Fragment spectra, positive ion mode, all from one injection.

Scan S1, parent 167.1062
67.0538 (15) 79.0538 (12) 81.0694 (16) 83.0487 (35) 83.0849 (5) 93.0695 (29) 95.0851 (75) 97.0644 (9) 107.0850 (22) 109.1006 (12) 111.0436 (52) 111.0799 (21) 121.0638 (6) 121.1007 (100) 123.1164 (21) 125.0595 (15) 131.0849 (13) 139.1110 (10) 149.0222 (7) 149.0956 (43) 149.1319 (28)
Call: C10H15O2+; most likely C10H14O2 as [M+H]+. No structure assigned. (p = 0.90). RT 7.3 min.

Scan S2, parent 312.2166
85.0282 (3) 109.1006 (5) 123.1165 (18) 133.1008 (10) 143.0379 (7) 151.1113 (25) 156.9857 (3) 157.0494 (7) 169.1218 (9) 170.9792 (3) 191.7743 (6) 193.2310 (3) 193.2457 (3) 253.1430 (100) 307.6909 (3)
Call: Composition C17H30NO4+; not identified further. (p = 0.98). RT 7.4 min.

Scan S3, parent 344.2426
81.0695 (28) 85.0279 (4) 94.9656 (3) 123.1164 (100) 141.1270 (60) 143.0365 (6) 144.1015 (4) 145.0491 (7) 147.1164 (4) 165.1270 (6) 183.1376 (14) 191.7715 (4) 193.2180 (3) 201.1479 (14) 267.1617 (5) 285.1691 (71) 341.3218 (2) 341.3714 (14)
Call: Composition C18H34NO5+; not identified further. (p = 1.00). RT 7.6 min.

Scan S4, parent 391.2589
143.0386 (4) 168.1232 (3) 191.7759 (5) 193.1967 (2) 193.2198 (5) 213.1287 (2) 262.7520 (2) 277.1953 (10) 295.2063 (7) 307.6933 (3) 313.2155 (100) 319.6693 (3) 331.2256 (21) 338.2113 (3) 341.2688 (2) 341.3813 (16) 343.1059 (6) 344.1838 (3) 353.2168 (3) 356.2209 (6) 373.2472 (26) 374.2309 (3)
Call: Main product ions: 373.2472 C22H33N2O3+, 331.2256 C21H31O3+, 313.2155 C21H29O2+. Composition C22H35N2O4+; not identified further. (p = 0.96). RT 7.6 min.

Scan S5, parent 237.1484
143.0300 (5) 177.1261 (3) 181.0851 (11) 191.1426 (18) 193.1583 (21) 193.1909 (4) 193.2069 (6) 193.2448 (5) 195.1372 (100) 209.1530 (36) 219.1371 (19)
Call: Composition C14H21O3+; not identified further. (p = 0.99). RT 7.9 min.

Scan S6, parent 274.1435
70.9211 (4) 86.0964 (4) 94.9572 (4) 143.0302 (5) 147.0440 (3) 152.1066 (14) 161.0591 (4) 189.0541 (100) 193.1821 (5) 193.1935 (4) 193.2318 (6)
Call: Peaks explained: 189.0541 C11H9O3+, 152.1066 C9H14NO+. C16H20NO3+; most likely C16H19NO3 as [M+H]+. No structure assigned. (p = 0.95). RT 8.0 min.
Ranked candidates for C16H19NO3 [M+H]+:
- O=C(C=CC=Cc1ccc(O)c(O)c1)N1CCCCC1 (0.49)
- CC1CCCN1C(=O)C=CC=Cc1ccc(O)c(O)c1 (0.03)
- something else (0.48)

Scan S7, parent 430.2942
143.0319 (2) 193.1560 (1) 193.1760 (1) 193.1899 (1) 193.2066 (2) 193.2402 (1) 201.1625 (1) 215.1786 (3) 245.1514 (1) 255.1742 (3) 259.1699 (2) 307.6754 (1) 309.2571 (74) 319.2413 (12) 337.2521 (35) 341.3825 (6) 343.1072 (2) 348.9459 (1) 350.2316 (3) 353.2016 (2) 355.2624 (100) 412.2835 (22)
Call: Peaks explained: 355.2624 C24H35O2+, 309.2571 C23H33+. Composition C26H40NO4+; not identified further. Likely class: Steroids and steroid derivatives. (p = 1.00). RT 8.1 min.

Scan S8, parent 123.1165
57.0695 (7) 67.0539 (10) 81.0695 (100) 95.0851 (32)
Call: Fragment formulas: 95.0851 C7H11+, 81.0695 C6H9+, 67.0539 C5H7+. Composition C9H15+; not identified further. (p = 1.00). RT 8.1 min.

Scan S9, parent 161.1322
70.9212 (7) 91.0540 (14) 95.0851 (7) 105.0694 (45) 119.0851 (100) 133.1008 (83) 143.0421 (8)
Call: Peaks explained: 133.1008 C10H13+, 119.0851 C9H11+. Composition C12H17+; not identified further. (p = 1.00). RT 8.4 min.

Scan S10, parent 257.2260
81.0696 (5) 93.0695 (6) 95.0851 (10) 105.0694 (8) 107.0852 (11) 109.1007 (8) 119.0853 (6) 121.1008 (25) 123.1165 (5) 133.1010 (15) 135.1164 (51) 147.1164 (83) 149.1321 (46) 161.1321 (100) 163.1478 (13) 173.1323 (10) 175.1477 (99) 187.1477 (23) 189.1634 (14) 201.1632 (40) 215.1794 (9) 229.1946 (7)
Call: Composition C19H29+; not identified further. Likely class: Steroids and steroid derivatives. (p = 1.00). RT 8.5 min.

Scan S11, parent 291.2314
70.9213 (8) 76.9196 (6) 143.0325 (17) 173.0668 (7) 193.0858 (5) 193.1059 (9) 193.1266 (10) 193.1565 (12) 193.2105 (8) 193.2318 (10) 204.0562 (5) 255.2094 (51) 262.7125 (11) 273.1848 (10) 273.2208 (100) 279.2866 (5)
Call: Composition C19H31O2+; not identified further. May be an in-source fragment. (p = 0.99). RT 8.7 min.

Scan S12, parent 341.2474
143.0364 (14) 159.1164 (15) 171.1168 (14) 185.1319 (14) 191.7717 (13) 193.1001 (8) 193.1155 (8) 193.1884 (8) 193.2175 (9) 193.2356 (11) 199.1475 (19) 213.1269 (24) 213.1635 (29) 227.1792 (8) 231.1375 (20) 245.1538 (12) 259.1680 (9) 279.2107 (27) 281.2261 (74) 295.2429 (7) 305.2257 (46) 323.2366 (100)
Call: Assigned ions: 323.2366 C23H31O+, 305.2257 C23H29+, 281.2261 C21H29+, 279.2107 C21H27+, 213.1635 C16H21+, 213.1269 C15H17O+. Composition C23H33O2+; not identified further. (p = 1.00). RT 8.8 min.

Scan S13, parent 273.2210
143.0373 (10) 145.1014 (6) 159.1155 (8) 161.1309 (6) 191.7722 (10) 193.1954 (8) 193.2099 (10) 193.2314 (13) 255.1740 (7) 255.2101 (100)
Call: Peaks explained: 255.2101 C19H27+, 193.1954 C14H25+, 159.1155 C12H15+. Composition C19H29O+; not identified further. (p = 1.00). RT 8.8 min.
Ranked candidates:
- Dihydrotestosterone, CC12CCC3C(CCC4CC(=O)CCC43C)C1CCC2O as [M+H-H2O]+ (0.30)
- 5a-Androst-3-en-17-one, CC12CCC3C(CCC4C=CCCC43C)C1CCC2=O as [M+H]+ (0.07)
- Androsterone, CC12CCC3C(CCC4CC(O)CCC43C)C1CCC2=O as [M+H-H2O]+ (0.05)
- CC12CC3CCC4CC(O)CCC4(C)C3CC1CCC2=O as [M+H-H2O]+ (0.03)
- something else (0.55)

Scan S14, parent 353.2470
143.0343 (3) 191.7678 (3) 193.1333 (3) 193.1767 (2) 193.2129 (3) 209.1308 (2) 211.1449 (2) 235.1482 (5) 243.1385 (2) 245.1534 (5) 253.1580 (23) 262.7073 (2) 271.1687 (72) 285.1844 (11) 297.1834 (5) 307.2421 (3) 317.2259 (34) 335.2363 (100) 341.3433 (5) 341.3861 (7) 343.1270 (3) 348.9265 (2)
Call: Main product ions: 335.2363 C24H31O+, 317.2259 C24H29+, 271.1687 C18H23O2+, 253.1580 C18H21O+. Composition C24H33O2+; not identified further. Likely class: Steroids and steroid derivatives. (p = 0.97). RT 8.9 min.

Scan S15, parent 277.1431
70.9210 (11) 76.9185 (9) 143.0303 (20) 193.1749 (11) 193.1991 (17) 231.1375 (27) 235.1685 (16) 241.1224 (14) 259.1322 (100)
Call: Composition C16H21O4+; not identified further. (p = 0.98). RT 9.6 min.
Ranked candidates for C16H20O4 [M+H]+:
- CC12CCCC3(C)C4CC(=O)OCC4=CC(OC1=O)C23 (0.11)
- COc1cc2c(c(O)c1C(=O)C(C)C)C=CC(C)(C)O2 (0.03)
- something else (0.86)

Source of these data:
Species: Homo sapiens
Acquired on: LTQ Orbitrap
Sample metadata: time: 48 h; treatment: bilberry (Vaccinium myrtillus) supplement; method: positive ionization, DDA, LTQ Orbitrap; material: urine
Title: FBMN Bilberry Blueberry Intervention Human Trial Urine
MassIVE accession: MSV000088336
